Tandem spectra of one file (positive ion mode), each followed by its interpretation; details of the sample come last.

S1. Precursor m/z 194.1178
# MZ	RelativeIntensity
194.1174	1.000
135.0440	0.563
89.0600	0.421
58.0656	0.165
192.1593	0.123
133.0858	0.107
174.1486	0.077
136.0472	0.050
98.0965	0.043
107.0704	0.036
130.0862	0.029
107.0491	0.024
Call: The ion is C11H16NO2+. Observed at 48 s.
Ranked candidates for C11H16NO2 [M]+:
- 15% (4-carboxyphenyl)methyl-trimethylazanium, C[N+](C)(C)Cc1ccc(C(=O)O)cc1
- 85% none of these
Peak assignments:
- 194.1174 = C11H16NO2+ (precursor)
- 135.0440 = C8H7O2+ (C3H9N lost)
- 130.0862 = C6H12NO2+ (C5H4 lost)
- 107.0491 = C7H7O+ (C4H9NO lost)
- 98.0965 = C6H12N+ (C5H4O2 lost)
- 58.0656 = C3H8N+

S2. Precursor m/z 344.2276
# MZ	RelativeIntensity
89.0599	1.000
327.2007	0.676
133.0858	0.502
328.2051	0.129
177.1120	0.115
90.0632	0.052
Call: Best structure, with high confidence: heptaethylene glycol, OCCOCCOCCOCCOCCOCCOCCO (C14H30O8, [M+NH4]+). Class: Organooxygen compounds. Observed at 324 s.
Ranked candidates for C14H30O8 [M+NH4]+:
- 96% heptaethylene glycol, OCCOCCOCCOCCOCCOCCOCCO
- 4% none of these
Peak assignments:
- 327.2007 = C14H31O8+ (NH3 lost)
- 177.1120 = C8H17O4+ from *CCOCCOCCOCCO
- 133.0858 = C6H13O3+ from *CCOCCOCCO
- 89.0599 = C4H9O2+ from *CCOCCO

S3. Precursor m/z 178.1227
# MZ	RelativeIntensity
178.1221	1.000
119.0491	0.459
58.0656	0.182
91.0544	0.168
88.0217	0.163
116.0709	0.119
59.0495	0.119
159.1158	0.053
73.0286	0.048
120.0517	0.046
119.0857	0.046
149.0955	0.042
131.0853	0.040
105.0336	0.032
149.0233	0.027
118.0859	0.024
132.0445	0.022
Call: The ion is C11H16NO+. Observed at 50 s.
Ranked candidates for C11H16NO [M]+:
- 38% trimethyl(phenacyl)azanium, C[N+](C)(C)CC(=O)c1ccccc1
- 24% (2-formylphenyl)methyl-trimethylazanium, C[N+](C)(C)Cc1ccccc1C=O
- 7% (3-formylphenyl)methyl-trimethylazanium, C[N+](C)(C)Cc1cccc(C=O)c1
- 5% [(E)-2-(4-hydroxyphenyl)ethenyl]-trimethylazanium, C[N+](C)(C)C=Cc1ccc(O)cc1
- 3% (4-formylphenyl)methyl-trimethylazanium, C[N+](C)(C)Cc1ccc(C=O)cc1
- 23% none of these
Peak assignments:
- 178.1221 = C11H16NO+ (precursor)
- 149.0955 = C10H13O+ (CH3N lost)
- 131.0853 = C10H11+ (CH5NO lost)
- 119.0857 = C9H11+ (C2H5NO lost)
- 119.0491 = C8H7O+ (C3H9N lost)
- 105.0336 = C7H5O+ (C4H11N lost)
- 91.0544 = C7H7+ (C4H9NO lost)
- 59.0495 = C3H7O+
- 58.0656 = C3H8N+

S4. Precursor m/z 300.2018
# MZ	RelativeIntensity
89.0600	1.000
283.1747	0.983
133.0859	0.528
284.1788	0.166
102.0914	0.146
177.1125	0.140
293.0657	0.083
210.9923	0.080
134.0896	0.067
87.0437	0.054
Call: Hexaethylene glycol, OCCOCCOCCOCCOCCOCCO or a close isomer (C12H26O7, [M+NH4]+). Class: Organooxygen compounds. Observed at 199 s.
Ranked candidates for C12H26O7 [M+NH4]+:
- 46% Hexaethylene glycol, OCCOCCOCCOCCOCCOCCO
- 54% none of these
Peak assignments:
- 283.1747 = C12H27O7+ (NH3 lost)
- 133.0859 = C6H13O3+
- 89.0600 = C4H9O2+
- 87.0437 = C4H7O2+

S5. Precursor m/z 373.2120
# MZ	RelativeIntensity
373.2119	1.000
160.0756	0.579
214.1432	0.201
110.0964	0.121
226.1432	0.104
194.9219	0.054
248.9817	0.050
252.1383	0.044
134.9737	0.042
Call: C21H29N2O4+; most likely C21H28N2O4 as [M+H]+. No structure assigned. Class: Corynanthean-type alkaloids. Observed at 329 s.
Peak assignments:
- 373.2119 = C21H29N2O4+ (precursor)
- 252.1383 = C17H18NO+
- 226.1432 = C12H20NO3+
- 214.1432 = C11H20NO3+
- 160.0756 = C10H10NO+
- 110.0964 = C7H12N+

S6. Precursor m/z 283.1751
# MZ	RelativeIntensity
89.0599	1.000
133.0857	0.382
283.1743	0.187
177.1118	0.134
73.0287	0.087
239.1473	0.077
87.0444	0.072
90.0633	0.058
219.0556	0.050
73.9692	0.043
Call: [M+H]+ of Hexaethylene glycol (C12H26O7); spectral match. OCCOCCOCCOCCOCCOCCO. Belongs to Organic oxygen compounds / Organooxygen compounds. Observed at 305 s.
Peak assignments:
- 283.1743 = C12H27O7+ (precursor)
- 177.1118 = C8H17O4+ from *CCOCCOCCOCCO
- 133.0857 = C6H13O3+ from *CCOCCOCCO
- 89.0599 = C4H9O2+ from *CCOCCO
- 87.0444 = C4H7O2+

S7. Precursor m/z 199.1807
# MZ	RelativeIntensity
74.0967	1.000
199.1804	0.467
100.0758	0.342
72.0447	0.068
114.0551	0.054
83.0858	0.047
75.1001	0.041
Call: C11H23N2O+; most likely C11H22N2O as [M+H]+. No structure assigned. Class: Organic carbonic acids and derivatives. Observed at 47 s.
Ranked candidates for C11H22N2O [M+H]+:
- 20% 3-cyclohexyl-1,1-diethylurea, CCN(CC)C(=O)NC1CCCCC1
- 80% none of these
Peak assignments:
- 199.1804 = C11H23N2O+ (precursor)
- 100.0758 = C5H10NO+ (C6H13N lost)
- 83.0858 = C6H11+
- 74.0967 = C4H12N+
- 72.0447 = C3H6NO+

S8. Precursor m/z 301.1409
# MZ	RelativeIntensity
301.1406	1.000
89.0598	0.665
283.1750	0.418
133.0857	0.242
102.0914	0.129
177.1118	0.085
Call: No confident match or formula. Observed at 328 s.

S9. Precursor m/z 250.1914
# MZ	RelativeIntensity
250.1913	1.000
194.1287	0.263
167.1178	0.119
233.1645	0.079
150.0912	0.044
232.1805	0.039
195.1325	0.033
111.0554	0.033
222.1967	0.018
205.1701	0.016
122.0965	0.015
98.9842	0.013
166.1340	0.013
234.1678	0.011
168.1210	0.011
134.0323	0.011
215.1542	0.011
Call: C14H24N3O+; most likely C14H23N3O as [M+H]+. No structure assigned. Observed at 261 s.
Peak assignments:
- 250.1913 = C14H24N3O+ (precursor)
- 233.1645 = C14H21N2O+ (NH3 lost)
- 232.1805 = C14H22N3+ (H2O lost)
- 222.1967 = C13H24N3+ (CO lost)
- 215.1542 = C14H19N2+ (H2O + NH3 lost)
- 205.1701 = C13H21N2+ (CH3NO lost)
- 194.1287 = C10H16N3O+ (C4H8 lost)
- 167.1178 = C9H15N2O+ (C5H9N lost)
- 166.1340 = C9H16N3+ (C5H8O lost)
- 150.0912 = C9H12NO+
- 122.0965 = C8H12N+
- 111.0554 = C5H7N2O+

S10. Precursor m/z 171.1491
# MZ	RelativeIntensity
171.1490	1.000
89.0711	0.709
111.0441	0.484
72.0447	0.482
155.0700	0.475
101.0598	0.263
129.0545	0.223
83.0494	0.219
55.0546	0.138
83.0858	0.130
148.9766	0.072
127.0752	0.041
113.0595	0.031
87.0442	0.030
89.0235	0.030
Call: C9H19N2O+; most likely C9H18N2O as [M+H]+. No structure assigned. Observed at 334 s.
Peak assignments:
- 171.1490 = C9H19N2O+ (precursor)
- 89.0711 = C3H9N2O+ (C6H10 lost)
- 83.0858 = C6H11+ (C3H8N2O lost)
- 83.0494 = C5H7O+ (C4H12N2 lost)
- 72.0447 = C3H6NO+ (C6H13N lost)
- 55.0546 = C4H7+

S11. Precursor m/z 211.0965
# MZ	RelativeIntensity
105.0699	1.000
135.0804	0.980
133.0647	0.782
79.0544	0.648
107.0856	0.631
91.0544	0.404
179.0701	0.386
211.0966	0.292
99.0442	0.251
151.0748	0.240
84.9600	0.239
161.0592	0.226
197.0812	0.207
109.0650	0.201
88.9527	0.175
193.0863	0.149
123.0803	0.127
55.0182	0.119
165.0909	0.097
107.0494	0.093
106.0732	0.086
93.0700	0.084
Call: The ion is C11H15O4+. Observed at 318 s.
Peak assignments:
- 211.0966 = C11H15O4+ (precursor)
- 197.0812 = C10H13O4+ (CH2 lost)
- 193.0863 = C11H13O3+ (H2O lost)
- 179.0701 = C10H11O3+ (CH4O lost)
- 165.0909 = C10H13O2+ (CH2O2 lost)
- 161.0592 = C10H9O2+ (CH6O2 lost)
- 151.0748 = C9H11O2+ (C2H4O2 lost)
- 135.0804 = C9H11O+ (C2H4O3 lost)
- 133.0647 = C9H9O+ (C2H6O3 lost)
- 123.0803 = C8H11O+ (C3H4O3 lost)
- 109.0650 = C7H9O+
- 107.0856 = C8H11+
- 107.0494 = C7H7O+
- 105.0699 = C8H9+
- 99.0442 = C5H7O2+
- 93.0700 = C7H9+
- 91.0544 = C7H7+
- 79.0544 = C6H7+
- 55.0182 = C3H3O+

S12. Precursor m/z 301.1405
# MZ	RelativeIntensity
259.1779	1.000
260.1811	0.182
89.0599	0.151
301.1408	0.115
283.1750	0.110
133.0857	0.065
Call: No annotation. Observed at 272 s.

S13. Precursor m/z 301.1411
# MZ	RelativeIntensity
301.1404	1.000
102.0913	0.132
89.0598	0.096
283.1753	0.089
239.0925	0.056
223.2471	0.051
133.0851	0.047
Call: Not annotated. Observed at 177 s.

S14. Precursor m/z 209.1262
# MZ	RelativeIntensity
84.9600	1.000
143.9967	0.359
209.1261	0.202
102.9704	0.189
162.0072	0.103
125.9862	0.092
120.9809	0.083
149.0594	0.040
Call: Not annotated. Observed at 234 s.

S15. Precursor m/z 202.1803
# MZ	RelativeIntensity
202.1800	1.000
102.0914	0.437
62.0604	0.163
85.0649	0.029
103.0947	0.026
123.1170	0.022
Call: 4-Hydroxy-1-(2-hydroxyethyl)-2,2,6,6-tetramethylpiperidine, C11H23NO2, [M+H]+, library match (level 2). SMILES CC1(C)CC(O)CC(C)(C)N1CCO. Observed at 48 s.
Peak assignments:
- 202.1800 = C11H24NO2+ (precursor)
- 123.1170 = C9H15+ (C2H9NO2 lost)
- 102.0914 = C5H12NO+
- 85.0649 = C5H9O+
- 62.0604 = C2H8NO+

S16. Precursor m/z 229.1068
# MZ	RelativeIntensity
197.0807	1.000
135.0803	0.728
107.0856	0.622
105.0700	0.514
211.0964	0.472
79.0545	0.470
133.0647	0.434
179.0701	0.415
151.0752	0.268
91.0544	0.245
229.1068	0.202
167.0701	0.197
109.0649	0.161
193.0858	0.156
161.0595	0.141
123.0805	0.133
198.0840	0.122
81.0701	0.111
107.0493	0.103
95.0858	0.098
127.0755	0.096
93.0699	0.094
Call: C11H17O5+; most likely C11H16O5 as [M+H]+. No structure assigned. Observed at 310 s.
Peak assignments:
- 229.1068 = C11H17O5+ (precursor)
- 211.0964 = C11H15O4+ (H2O lost)
- 197.0807 = C10H13O4+ (CH4O lost)
- 193.0858 = C11H13O3+ (2 H2O lost)
- 179.0701 = C10H11O3+ (CH6O2 lost)
- 167.0701 = C9H11O3+ (C2H6O2 lost)
- 161.0595 = C10H9O2+ (CH8O3 lost)
- 151.0752 = C9H11O2+ (C2H6O3 lost)
- 135.0803 = C9H11O+ (C2H6O4 lost)
- 133.0647 = C9H9O+ (C2H8O4 lost)
- 127.0755 = C7H11O2+
- 123.0805 = C8H11O+
- 109.0649 = C7H9O+
- 107.0856 = C8H11+
- 107.0493 = C7H7O+
- 105.0700 = C8H9+
- 95.0858 = C7H11+
- 93.0699 = C7H9+
- 91.0544 = C7H7+
- 81.0701 = C6H9+
- 79.0545 = C6H7+

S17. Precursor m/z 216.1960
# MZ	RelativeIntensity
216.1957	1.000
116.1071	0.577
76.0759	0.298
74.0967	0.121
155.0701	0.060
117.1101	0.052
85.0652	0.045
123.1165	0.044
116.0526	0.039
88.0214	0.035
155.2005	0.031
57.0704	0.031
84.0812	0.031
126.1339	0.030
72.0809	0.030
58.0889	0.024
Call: C12H26NO2+; most likely C12H25NO2 as [M+H]+. No structure assigned. Observed at 103 s.
Ranked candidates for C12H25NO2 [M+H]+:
- 30% 1-(2-hydroxypropyl)-2,2,6,6-tetramethylpiperidin-4-ol, CC(O)CN1C(C)(C)CC(O)CC1(C)C
- 8% 1-(3-hydroxypropyl)-2,2,6,6-tetramethylpiperidin-4-ol, CC1(C)CC(O)CC(C)(C)N1CCCO (in silico)
- 4% 1-(2-methoxyethyl)-2,2,6,6-tetramethylpiperidin-4-ol, COCCN1C(C)(C)CC(O)CC1(C)C
- 58% none of these
Peak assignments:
- 216.1957 = C12H26NO2+ (precursor)
- 123.1165 = C9H15+ (C3H11NO2 lost)
- 116.1071 = C6H14NO+
- 85.0652 = C5H9O+
- 84.0812 = C5H10N+
- 76.0759 = C3H10NO+
- 74.0967 = C4H12N+
- 72.0809 = C4H10N+
- 57.0704 = C4H9+

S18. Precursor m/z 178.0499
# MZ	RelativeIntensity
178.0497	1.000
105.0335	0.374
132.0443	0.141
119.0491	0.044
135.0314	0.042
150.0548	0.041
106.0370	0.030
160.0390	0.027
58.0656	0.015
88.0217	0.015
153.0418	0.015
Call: The ion is C9H8NO3+. Observed at 330 s.
Peak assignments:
- 178.0497 = C9H8NO3+ (precursor)
- 160.0390 = C9H6NO2+ (H2O lost)
- 150.0548 = C8H8NO2+ (CO lost)
- 135.0314 = C7H5NO2+•
- 132.0443 = C8H6NO+ (CH2O2 lost)
- 119.0491 = C8H7O+ (CHNO2 lost)
- 105.0335 = C7H5O+ (C2H3NO2 lost)

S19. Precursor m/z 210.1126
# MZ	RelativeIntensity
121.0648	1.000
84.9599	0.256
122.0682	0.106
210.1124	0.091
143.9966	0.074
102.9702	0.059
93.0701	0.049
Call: The ion is C11H16NO3+. Observed at 112 s.
Peak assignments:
- 210.1124 = C11H16NO3+ (precursor)
- 121.0648 = C8H9O+ (C3H7NO2 lost)
- 93.0701 = C7H9+

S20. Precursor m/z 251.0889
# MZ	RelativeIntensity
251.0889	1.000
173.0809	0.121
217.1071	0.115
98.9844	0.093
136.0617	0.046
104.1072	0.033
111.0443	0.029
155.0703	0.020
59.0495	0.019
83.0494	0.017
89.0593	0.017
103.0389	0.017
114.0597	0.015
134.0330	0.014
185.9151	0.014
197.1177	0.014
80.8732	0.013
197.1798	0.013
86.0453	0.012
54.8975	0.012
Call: C11H16NaO5+; most likely C11H16O5 as [M+Na]+. No structure assigned. This ion alone may not settle the call. Observed at 314 s.
Peak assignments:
- 251.0889 = C11H16NaO5+ (precursor)
- 173.0809 = C8H13O4+ (C3H3NaO lost)
- 155.0703 = C8H11O3+ (C3H5NaO2 lost)
- 111.0443 = C6H7O2+
- 103.0389 = C4H7O3+
- 89.0593 = C4H9O2+
- 83.0494 = C5H7O+
- 59.0495 = C3H7O+

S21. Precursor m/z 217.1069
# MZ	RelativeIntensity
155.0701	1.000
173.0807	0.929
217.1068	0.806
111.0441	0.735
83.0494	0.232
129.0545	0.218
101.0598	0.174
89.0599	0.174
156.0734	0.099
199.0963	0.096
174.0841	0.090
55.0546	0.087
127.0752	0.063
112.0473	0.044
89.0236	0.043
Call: The ion is C10H17O5+. Observed at 331 s.
Peak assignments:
- 217.1068 = C10H17O5+ (precursor)
- 199.0963 = C10H15O4+ (H2O lost)
- 173.0807 = C8H13O4+ (C2H4O lost)
- 155.0701 = C8H11O3+ (C2H6O2 lost)
- 129.0545 = C6H9O3+ (C4H8O2 lost)
- 127.0752 = C7H11O2+ (C3H6O3 lost)
- 111.0441 = C6H7O2+
- 101.0598 = C5H9O2+
- 89.0599 = C4H9O2+
- 89.0236 = C3H5O3+
- 83.0494 = C5H7O+
- 55.0546 = C4H7+

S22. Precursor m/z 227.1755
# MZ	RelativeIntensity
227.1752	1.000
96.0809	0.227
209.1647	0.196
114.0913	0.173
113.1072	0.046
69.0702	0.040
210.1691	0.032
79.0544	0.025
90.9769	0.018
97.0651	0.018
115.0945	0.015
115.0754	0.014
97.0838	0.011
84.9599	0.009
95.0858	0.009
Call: The ion is C12H23N2O2+. Observed at 164 s.
Peak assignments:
- 227.1752 = C12H23N2O2+ (precursor)
- 209.1647 = C12H21N2O+ (H2O lost)
- 115.0754 = C6H11O2+
- 114.0913 = C6H12NO+
- 113.1072 = C6H13N2+
- 97.0651 = C6H9O+
- 96.0809 = C6H10N+
- 95.0858 = C7H11+
- 79.0544 = C6H7+
- 69.0702 = C5H9+

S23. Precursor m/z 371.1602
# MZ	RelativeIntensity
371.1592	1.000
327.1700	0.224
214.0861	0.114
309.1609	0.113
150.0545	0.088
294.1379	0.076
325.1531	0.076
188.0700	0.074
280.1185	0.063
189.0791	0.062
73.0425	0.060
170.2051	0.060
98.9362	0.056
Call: Ion formula probably C20H23N2O5+. Observed at 225 s.
Peak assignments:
- 371.1592 = C20H23N2O5+ (precursor)
- 327.1700 = C19H23N2O3+ (CO2 lost)
- 325.1531 = C19H21N2O3+ (CH2O2 lost)
- 309.1609 = C19H21N2O2+ (CH2O3 lost)
- 294.1379 = C18H18N2O2+•
- 280.1185 = C14H18NO5+ (C6H5N lost)
- 214.0861 = C13H12NO2+
- 189.0791 = C11H11NO2+•
- 188.0700 = C11H10NO2+
- 150.0545 = C8H8NO2+

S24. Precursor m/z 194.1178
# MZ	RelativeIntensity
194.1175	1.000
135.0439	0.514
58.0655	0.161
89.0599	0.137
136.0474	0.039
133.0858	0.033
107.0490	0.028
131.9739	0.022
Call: The ion is C11H16NO2+. Observed at 10 s.
Ranked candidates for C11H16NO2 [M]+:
- 15% (4-carboxyphenyl)methyl-trimethylazanium, C[N+](C)(C)Cc1ccc(C(=O)O)cc1
- 85% none of these
Peak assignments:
- 194.1175 = C11H16NO2+ (precursor)
- 135.0439 = C8H7O2+ (C3H9N lost)
- 107.0490 = C7H7O+ (C4H9NO lost)
- 58.0655 = C3H8N+

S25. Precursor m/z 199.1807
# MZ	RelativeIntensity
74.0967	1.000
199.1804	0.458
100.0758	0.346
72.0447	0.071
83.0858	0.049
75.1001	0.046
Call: C11H23N2O+; most likely C11H22N2O as [M+H]+. No structure assigned. Class: Organic carbonic acids and derivatives. Observed at 123 s.
Ranked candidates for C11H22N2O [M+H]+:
- 20% 3-cyclohexyl-1,1-diethylurea, CCN(CC)C(=O)NC1CCCCC1
- 80% none of these
Peak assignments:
- 199.1804 = C11H23N2O+ (precursor)
- 100.0758 = C5H10NO+ (C6H13N lost)
- 83.0858 = C6H11+
- 74.0967 = C4H12N+
- 72.0447 = C3H6NO+

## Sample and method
Species: Mitragyna speciosa
MS platform: Q Exactive Plus
Sample metadata: method: positive mode, Q Exactive Plus; material: leaf; strain: red vein
Data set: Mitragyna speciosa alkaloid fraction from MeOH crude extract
